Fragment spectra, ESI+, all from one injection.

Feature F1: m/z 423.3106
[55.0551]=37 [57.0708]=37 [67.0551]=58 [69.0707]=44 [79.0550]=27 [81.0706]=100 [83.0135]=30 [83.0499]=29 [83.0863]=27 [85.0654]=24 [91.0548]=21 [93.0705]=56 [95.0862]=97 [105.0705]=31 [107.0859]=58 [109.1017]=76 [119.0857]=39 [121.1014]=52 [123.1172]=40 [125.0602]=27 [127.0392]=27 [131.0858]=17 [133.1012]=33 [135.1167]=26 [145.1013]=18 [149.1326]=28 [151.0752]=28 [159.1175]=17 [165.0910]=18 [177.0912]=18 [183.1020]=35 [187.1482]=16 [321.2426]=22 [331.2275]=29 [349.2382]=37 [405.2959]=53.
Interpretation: Ion formula C25H43O5+; adduct and structure open. CE 27.5.
Fragment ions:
- m/z 349.2382 C21H33O4+ (loss of C4H10O)
- m/z 321.2426 C20H33O3+
- m/z 187.1482 C14H19+
- m/z 183.1020 C10H15O3+
- m/z 177.0912 C11H13O2+
- m/z 165.0910 C10H13O2+
- m/z 159.1175 C12H15+
- m/z 151.0752 C9H11O2+
- m/z 149.1326 C11H17+
- m/z 145.1013 C11H13+
- m/z 135.1167 C10H15+
- m/z 133.1012 C10H13+
- m/z 131.0858 C10H11+
- m/z 127.0392 C6H7O3+
- m/z 125.0602 C7H9O2+
- m/z 123.1172 C9H15+
- m/z 121.1014 C9H13+
- m/z 119.0857 C9H11+
- m/z 109.1017 C8H13+
- m/z 107.0859 C8H11+
- m/z 105.0705 C8H9+
- m/z 95.0862 C7H11+
- m/z 93.0705 C7H9+
- m/z 91.0548 C7H7+
- m/z 85.0654 C5H9O+
- m/z 83.0863 C6H11+
- m/z 83.0499 C5H7O+
- m/z 83.0135 C4H3O2+
- m/z 81.0706 C6H9+
- m/z 79.0550 C6H7+
- m/z 69.0707 C5H9+
- m/z 67.0551 C5H7+
- m/z 57.0708 C4H9+
- m/z 55.0551 C4H7+

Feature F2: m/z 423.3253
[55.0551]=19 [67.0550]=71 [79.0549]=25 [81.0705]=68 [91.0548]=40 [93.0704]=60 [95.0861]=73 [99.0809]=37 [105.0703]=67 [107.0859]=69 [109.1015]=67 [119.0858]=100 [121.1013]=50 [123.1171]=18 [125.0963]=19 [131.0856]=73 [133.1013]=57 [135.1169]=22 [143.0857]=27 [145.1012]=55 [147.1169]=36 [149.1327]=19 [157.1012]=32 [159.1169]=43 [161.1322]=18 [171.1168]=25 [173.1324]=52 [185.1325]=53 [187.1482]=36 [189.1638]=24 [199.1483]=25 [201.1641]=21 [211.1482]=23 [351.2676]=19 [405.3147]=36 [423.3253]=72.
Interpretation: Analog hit: enoxolone | CC1(C(=O)O)CCC2(C)CCC3(C)C(=CC(=O)C4C5(C)CCC(O)C(C)(C)C5CCC43C)C2C1 | [M+H-H2O]+ | delta -30.0106 | -CH2O. Ion formula C29H43O2+. The formula is firmer than the structure. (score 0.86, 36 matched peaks). CE 27.5.
Fragment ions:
- m/z 423.3253 C29H43O2+ (precursor)
- m/z 201.1641 C15H21+
- m/z 199.1483 C15H19+
- m/z 189.1638 C14H21+
- m/z 187.1482 C14H19+
- m/z 185.1325 C14H17+
- m/z 173.1324 C13H17+
- m/z 171.1168 C13H15+
- m/z 161.1322 C12H17+
- m/z 159.1169 C12H15+
- m/z 157.1012 C12H13+
- m/z 149.1327 C11H17+
- m/z 147.1169 C11H15+
- m/z 145.1012 C11H13+
- m/z 143.0857 C11H11+
- m/z 135.1169 C10H15+
- m/z 133.1013 C10H13+
- m/z 131.0856 C10H11+
- m/z 123.1171 C9H15+
- m/z 121.1013 C9H13+
- m/z 119.0858 C9H11+
- m/z 109.1015 C8H13+
- m/z 107.0859 C8H11+
- m/z 105.0703 C8H9+
- m/z 95.0861 C7H11+
- m/z 93.0704 C7H9+
- m/z 91.0548 C7H7+
- m/z 81.0705 C6H9+
- m/z 79.0549 C6H7+
- m/z 67.0550 C5H7+
- m/z 55.0551 C4H7+

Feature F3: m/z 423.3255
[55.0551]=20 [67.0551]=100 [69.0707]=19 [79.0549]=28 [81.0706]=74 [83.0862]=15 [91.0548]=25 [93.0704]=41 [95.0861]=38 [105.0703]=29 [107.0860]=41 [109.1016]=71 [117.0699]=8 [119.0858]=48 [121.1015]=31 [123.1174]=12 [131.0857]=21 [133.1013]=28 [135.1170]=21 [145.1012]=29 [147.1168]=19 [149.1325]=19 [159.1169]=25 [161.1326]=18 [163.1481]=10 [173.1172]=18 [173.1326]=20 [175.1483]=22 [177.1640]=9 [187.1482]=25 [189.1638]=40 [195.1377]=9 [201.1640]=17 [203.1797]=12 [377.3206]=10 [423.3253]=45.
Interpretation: Ion formula C29H43O2+; adduct and structure open. Likely class: Prenol lipids. CE 27.5.
Fragment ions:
- m/z 423.3253 C29H43O2+ (precursor)
- m/z 377.3206 C28H41+ (loss of CH2O2)
- m/z 203.1797 C15H23+
- m/z 201.1640 C15H21+
- m/z 195.1377 C12H19O2+
- m/z 189.1638 C14H21+
- m/z 187.1482 C14H19+
- m/z 177.1640 C13H21+
- m/z 175.1483 C13H19+
- m/z 173.1326 C13H17+
- m/z 163.1481 C12H19+
- m/z 161.1326 C12H17+
- m/z 159.1169 C12H15+
- m/z 149.1325 C11H17+
- m/z 147.1168 C11H15+
- m/z 145.1012 C11H13+
- m/z 135.1170 C10H15+
- m/z 133.1013 C10H13+
- m/z 131.0857 C10H11+
- m/z 123.1174 C9H15+
- m/z 121.1015 C9H13+
- m/z 119.0858 C9H11+
- m/z 117.0699 C9H9+
- m/z 109.1016 C8H13+
- m/z 107.0860 C8H11+
- m/z 105.0703 C8H9+
- m/z 95.0861 C7H11+
- m/z 93.0704 C7H9+
- m/z 91.0548 C7H7+
- m/z 83.0862 C6H11+
- m/z 81.0706 C6H9+
- m/z 79.0549 C6H7+
- m/z 69.0707 C5H9+
- m/z 67.0551 C5H7+
- m/z 55.0551 C4H7+

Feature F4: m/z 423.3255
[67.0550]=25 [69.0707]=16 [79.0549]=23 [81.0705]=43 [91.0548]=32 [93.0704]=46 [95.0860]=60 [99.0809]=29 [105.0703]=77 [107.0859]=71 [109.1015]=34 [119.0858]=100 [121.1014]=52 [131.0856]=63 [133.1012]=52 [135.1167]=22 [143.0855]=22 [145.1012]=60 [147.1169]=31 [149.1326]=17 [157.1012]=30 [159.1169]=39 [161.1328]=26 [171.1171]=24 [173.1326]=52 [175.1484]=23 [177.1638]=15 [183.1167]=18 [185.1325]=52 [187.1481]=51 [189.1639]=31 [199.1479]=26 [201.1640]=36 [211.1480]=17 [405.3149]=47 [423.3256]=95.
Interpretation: Level 3: related to the [M+H-H2O]+ ion of enoxolone, CC1(C(=O)O)CCC2(C)CCC3(C)C(=CC(=O)C4C5(C)CCC(O)C(C)(C)C5CCC43C)C2C1, with -CH2O (-30.0106 Da). Ion formula C29H43O2+. The formula is firmer than the structure. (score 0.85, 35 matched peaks). CE 27.5.
Fragment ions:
- m/z 423.3256 C29H43O2+ (precursor)
- m/z 405.3149 C29H41O+ (loss of H2O)
- m/z 201.1640 C15H21+
- m/z 199.1479 C15H19+
- m/z 189.1639 C14H21+
- m/z 187.1481 C14H19+
- m/z 185.1325 C14H17+
- m/z 183.1167 C14H15+
- m/z 175.1484 C13H19+
- m/z 173.1326 C13H17+
- m/z 171.1171 C13H15+
- m/z 161.1328 C12H17+
- m/z 159.1169 C12H15+
- m/z 157.1012 C12H13+
- m/z 149.1326 C11H17+
- m/z 147.1169 C11H15+
- m/z 145.1012 C11H13+
- m/z 143.0855 C11H11+
- m/z 135.1167 C10H15+
- m/z 133.1012 C10H13+
- m/z 131.0856 C10H11+
- m/z 121.1014 C9H13+
- m/z 119.0858 C9H11+
- m/z 109.1015 C8H13+
- m/z 107.0859 C8H11+
- m/z 105.0703 C8H9+
- m/z 95.0860 C7H11+
- m/z 93.0704 C7H9+
- m/z 91.0548 C7H7+
- m/z 81.0705 C6H9+
- m/z 79.0549 C6H7+
- m/z 69.0707 C5H9+
- m/z 67.0550 C5H7+

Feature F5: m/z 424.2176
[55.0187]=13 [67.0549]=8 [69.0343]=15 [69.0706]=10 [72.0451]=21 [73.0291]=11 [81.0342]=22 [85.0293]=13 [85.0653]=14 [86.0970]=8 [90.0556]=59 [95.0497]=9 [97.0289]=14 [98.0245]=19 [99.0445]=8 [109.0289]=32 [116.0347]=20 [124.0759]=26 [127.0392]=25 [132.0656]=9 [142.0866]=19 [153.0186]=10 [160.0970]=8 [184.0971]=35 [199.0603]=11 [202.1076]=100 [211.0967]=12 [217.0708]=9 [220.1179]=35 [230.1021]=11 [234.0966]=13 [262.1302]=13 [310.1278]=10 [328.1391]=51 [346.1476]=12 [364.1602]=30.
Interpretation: Ion C18H34NO10+, likely [M+H]+ of C18H33NO10; structure open. Likely class: Saccharolipids. CE 27.5.
Fragment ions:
- m/z 364.1602 C15H26NO9+ (loss of C3H8O)
- m/z 328.1391 C15H22NO7+ (loss of C3H12O3)
- m/z 230.1021 C10H16NO5+
- m/z 220.1179 C9H18NO5+
- m/z 217.0708 C9H13O6+
- m/z 211.0967 C11H15O4+
- m/z 202.1076 C9H16NO4+
- m/z 199.0603 C9H11O5+
- m/z 184.0971 C9H14NO3+
- m/z 160.0970 C7H14NO3+
- m/z 153.0186 C7H5O4+
- m/z 142.0866 C7H12NO2+
- m/z 132.0656 C5H10NO3+
- m/z 127.0392 C6H7O3+
- m/z 124.0759 C7H10NO+
- m/z 116.0347 C4H6NO3+
- m/z 109.0289 C6H5O2+
- m/z 99.0445 C5H7O2+
- m/z 98.0245 C4H4NO2+
- m/z 97.0289 C5H5O2+
- m/z 95.0497 C6H7O+
- m/z 90.0556 C3H8NO2+
- m/z 86.0970 C5H12N+
- m/z 85.0653 C5H9O+
- m/z 85.0293 C4H5O2+
- m/z 81.0342 C5H5O+
- m/z 73.0291 C3H5O2+
- m/z 72.0451 C3H6NO+
- m/z 69.0706 C5H9+
- m/z 69.0343 C4H5O+
- m/z 67.0549 C5H7+
- m/z 55.0187 C3H3O+

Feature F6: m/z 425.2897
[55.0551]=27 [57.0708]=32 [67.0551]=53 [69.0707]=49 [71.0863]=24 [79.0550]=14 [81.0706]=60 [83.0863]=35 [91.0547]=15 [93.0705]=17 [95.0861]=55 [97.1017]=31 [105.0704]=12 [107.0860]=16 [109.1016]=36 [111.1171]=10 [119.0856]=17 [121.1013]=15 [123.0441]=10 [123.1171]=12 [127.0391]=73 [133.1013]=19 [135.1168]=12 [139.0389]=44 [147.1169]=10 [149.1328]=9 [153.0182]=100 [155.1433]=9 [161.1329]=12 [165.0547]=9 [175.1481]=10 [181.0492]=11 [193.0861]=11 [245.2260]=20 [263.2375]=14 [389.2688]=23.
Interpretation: Ion C24H41O6+, likely [M+H]+ of C24H40O6; structure open. CE 27.5.
Fragment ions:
- m/z 389.2688 C24H37O4+ (loss of 2 H2O)
- m/z 263.2375 C18H31O+
- m/z 245.2260 C18H29+
- m/z 193.0861 C11H13O3+
- m/z 181.0492 C9H9O4+
- m/z 175.1481 C13H19+
- m/z 165.0547 C9H9O3+
- m/z 161.1329 C12H17+
- m/z 155.1433 C10H19O+
- m/z 153.0182 C7H5O4+
- m/z 149.1328 C11H17+
- m/z 147.1169 C11H15+
- m/z 139.0389 C7H7O3+
- m/z 135.1168 C10H15+
- m/z 133.1013 C10H13+
- m/z 127.0391 C6H7O3+
- m/z 123.1171 C9H15+
- m/z 123.0441 C7H7O2+
- m/z 121.1013 C9H13+
- m/z 119.0856 C9H11+
- m/z 111.1171 C8H15+
- m/z 109.1016 C8H13+
- m/z 107.0860 C8H11+
- m/z 105.0704 C8H9+
- m/z 97.1017 C7H13+
- m/z 95.0861 C7H11+
- m/z 93.0705 C7H9+
- m/z 91.0547 C7H7+
- m/z 83.0863 C6H11+
- m/z 81.0706 C6H9+
- m/z 79.0550 C6H7+
- m/z 71.0863 C5H11+
- m/z 69.0707 C5H9+
- m/z 67.0551 C5H7+
- m/z 57.0708 C4H9+
- m/z 55.0551 C4H7+
Chance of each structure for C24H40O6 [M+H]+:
- 12,14-dihydroxy-1-(2,4,6-trihydroxyphenyl)octadecan-1-one, CCCCC(O)CC(O)CCCCCCCCCCC(=O)c1c(O)cc(O)cc1O (15%)
- none of these (85%)

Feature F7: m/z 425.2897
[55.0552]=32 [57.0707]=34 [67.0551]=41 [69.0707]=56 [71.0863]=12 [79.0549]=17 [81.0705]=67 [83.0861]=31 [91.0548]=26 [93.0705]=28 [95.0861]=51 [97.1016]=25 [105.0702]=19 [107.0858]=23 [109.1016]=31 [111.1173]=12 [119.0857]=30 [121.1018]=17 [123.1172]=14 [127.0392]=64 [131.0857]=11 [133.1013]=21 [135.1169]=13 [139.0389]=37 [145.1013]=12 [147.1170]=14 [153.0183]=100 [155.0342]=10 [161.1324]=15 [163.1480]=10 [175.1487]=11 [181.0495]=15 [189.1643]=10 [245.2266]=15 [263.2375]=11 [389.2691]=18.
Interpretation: Ion C24H41O6+, likely [M+H]+ of C24H40O6; structure open. CE 27.5.
Fragment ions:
- m/z 389.2691 C24H37O4+ (loss of 2 H2O)
- m/z 263.2375 C18H31O+
- m/z 245.2266 C18H29+
- m/z 189.1643 C14H21+
- m/z 181.0495 C9H9O4+
- m/z 175.1487 C13H19+
- m/z 163.1480 C12H19+
- m/z 161.1324 C12H17+
- m/z 155.0342 C7H7O4+
- m/z 153.0183 C7H5O4+
- m/z 147.1170 C11H15+
- m/z 145.1013 C11H13+
- m/z 139.0389 C7H7O3+
- m/z 135.1169 C10H15+
- m/z 133.1013 C10H13+
- m/z 131.0857 C10H11+
- m/z 127.0392 C6H7O3+
- m/z 123.1172 C9H15+
- m/z 121.1018 C9H13+
- m/z 119.0857 C9H11+
- m/z 111.1173 C8H15+
- m/z 109.1016 C8H13+
- m/z 107.0858 C8H11+
- m/z 105.0702 C8H9+
- m/z 97.1016 C7H13+
- m/z 95.0861 C7H11+
- m/z 93.0705 C7H9+
- m/z 91.0548 C7H7+
- m/z 83.0861 C6H11+
- m/z 81.0705 C6H9+
- m/z 79.0549 C6H7+
- m/z 71.0863 C5H11+
- m/z 69.0707 C5H9+
- m/z 67.0551 C5H7+
- m/z 57.0707 C4H9+
- m/z 55.0552 C4H7+
Chance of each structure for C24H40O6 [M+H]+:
- 12,14-dihydroxy-1-(2,4,6-trihydroxyphenyl)octadecan-1-one, CCCCC(O)CC(O)CCCCCCCCCCC(=O)c1c(O)cc(O)cc1O (15%)
- none of these (85%)

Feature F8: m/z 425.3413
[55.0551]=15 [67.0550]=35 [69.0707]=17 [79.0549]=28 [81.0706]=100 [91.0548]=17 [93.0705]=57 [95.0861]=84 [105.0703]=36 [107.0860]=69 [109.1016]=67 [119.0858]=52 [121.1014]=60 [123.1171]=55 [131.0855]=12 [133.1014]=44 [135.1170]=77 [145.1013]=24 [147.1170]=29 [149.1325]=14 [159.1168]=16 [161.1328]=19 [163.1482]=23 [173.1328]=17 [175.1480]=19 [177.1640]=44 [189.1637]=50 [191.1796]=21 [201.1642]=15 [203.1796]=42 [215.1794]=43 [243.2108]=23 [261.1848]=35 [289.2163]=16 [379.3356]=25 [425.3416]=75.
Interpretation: Ion formula C29H45O2+; adduct and structure open. CE 27.5.
Fragment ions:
- m/z 425.3416 C29H45O2+ (precursor)
- m/z 379.3356 C28H43+ (loss of CH2O2)
- m/z 289.2163 C19H29O2+
- m/z 261.1848 C17H25O2+
- m/z 243.2108 C18H27+
- m/z 215.1794 C16H23+
- m/z 203.1796 C15H23+
- m/z 201.1642 C15H21+
- m/z 191.1796 C14H23+
- m/z 189.1637 C14H21+
- m/z 177.1640 C13H21+
- m/z 175.1480 C13H19+
- m/z 173.1328 C13H17+
- m/z 163.1482 C12H19+
- m/z 161.1328 C12H17+
- m/z 159.1168 C12H15+
- m/z 149.1325 C11H17+
- m/z 147.1170 C11H15+
- m/z 145.1013 C11H13+
- m/z 135.1170 C10H15+
- m/z 133.1014 C10H13+
- m/z 131.0855 C10H11+
- m/z 123.1171 C9H15+
- m/z 121.1014 C9H13+
- m/z 119.0858 C9H11+
- m/z 109.1016 C8H13+
- m/z 107.0860 C8H11+
- m/z 105.0703 C8H9+
- m/z 95.0861 C7H11+
- m/z 93.0705 C7H9+
- m/z 91.0548 C7H7+
- m/z 81.0706 C6H9+
- m/z 79.0549 C6H7+
- m/z 69.0707 C5H9+
- m/z 67.0550 C5H7+
- m/z 55.0551 C4H7+
Chance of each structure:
- CC(=O)C1CCC2(C=O)CCC3(C)C(CCC4C5(C)CCC(O)C(C)(C)C5CCC43C)C12 as [M+H-H2O]+ (10%)
- C=C(C)C1CCC2(C=O)CCC3(C)C(CCC4C5(C)CCC(=O)C(C)C5CCC43C)C12 as [M+H]+ (7%)
- none of these (83%)

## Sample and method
Organism listed for the study: Syzygium hancei
Mass spectrometer: Q Exactive
Project: Reference metabolome of Syzygium hancei, several tissues, redundant spectra removed
